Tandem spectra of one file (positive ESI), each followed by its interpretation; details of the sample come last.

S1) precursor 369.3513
[57.0706, 6.2][C4H9+] [67.0547, 7.7][C5H7+] [69.0705, 11.2][C5H9+] [71.0860, 7.5][C5H11+] [81.0702, 26.4][C6H9+] [83.0859, 12.5][C6H11+] [93.0700, 11.8][C7H9+] [95.0857, 27.5][C7H11+] [97.1012, 8.7][C7H13+] [105.0700, 8.1][C8H9+] [107.0855, 11.7][C8H11+] [109.1011, 28.7][C8H13+] [119.0855, 9.7][C9H11+] [121.1009, 7.8][C9H13+] [123.1167, 8.8][C9H15+] [133.1011, 9.9][C10H13+] [135.1165, 23.5][C10H15+] [147.1167, 38.3][C11H15+] [149.1325, 11.8][C11H17+] [161.1323, 30.0][C12H17+] [175.1480, 12.0][C13H19+] [189.1633, 6.1][C14H21+] [201.1631, 5.8][C15H21+] [203.1790, 5.8][C15H23+] [215.1791, 7.9][C16H23+] [243.2100, 5.9][C18H27+] [259.2420, 4.8][C19H31+] [369.3511, 100.0][C27H45+ (precursor)]
What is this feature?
Ion formula C27H45+; adduct and structure open. Retention 7.7 min.

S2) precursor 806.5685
[60.0814, 3.3] [86.0967, 18.6][C5H12N+] [124.9997, 8.9][C2H6O4P+] [184.0730, 100.0][C5H15NO4P+] [806.5668, 18.4][C46H81NO8P+ (precursor)]
Which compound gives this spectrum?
[M+H]+ of PC 38:6, C46H80NO8P (rule-based lipid annotation). Retention 7.7 min.

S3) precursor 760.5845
[73.0473, 53.4] [86.0967, 13.3][C5H12N+] [91.0576, 100.0] [124.9997, 6.8][C2H6O4P+] [167.0553, 15.7] [184.0730, 71.2][C5H15NO4P+] [223.0633, 28.1] [225.0425, 50.4] [226.0432, 5.7] [268.9775, 7.5] [283.0303, 8.7] [285.0092, 60.2] [286.0093, 9.5] [297.0815, 5.0] [299.0613, 63.5] [300.0621, 10.5] [303.0196, 4.7] [342.9970, 4.4] [355.0694, 54.9] [356.0699, 13.0] [359.0280, 27.8] [360.0280, 5.7] [371.1006, 58.2] [372.1018, 13.4] [429.0884, 14.0] [445.1192, 15.3] [446.1210, 4.9] [760.5843, 12.4][C42H83NO8P+ (precursor)]
What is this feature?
phosphatidylcholine; PC 34:1; C42H82NO8P; [M+H]+. Retention 7.7 min.

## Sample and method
Organism or sample type: Homo sapiens
Sample: material: cancer cell extract; treatment: optimized drug combination (Rapta-C, erlotinib, metformin, parthenolide); method: positive mode LC-MS, Q Exactive
Project: Identification of a high-order synergistic combination of repurposed drugs to treat sunitinib-resistant renal cell carcinoma
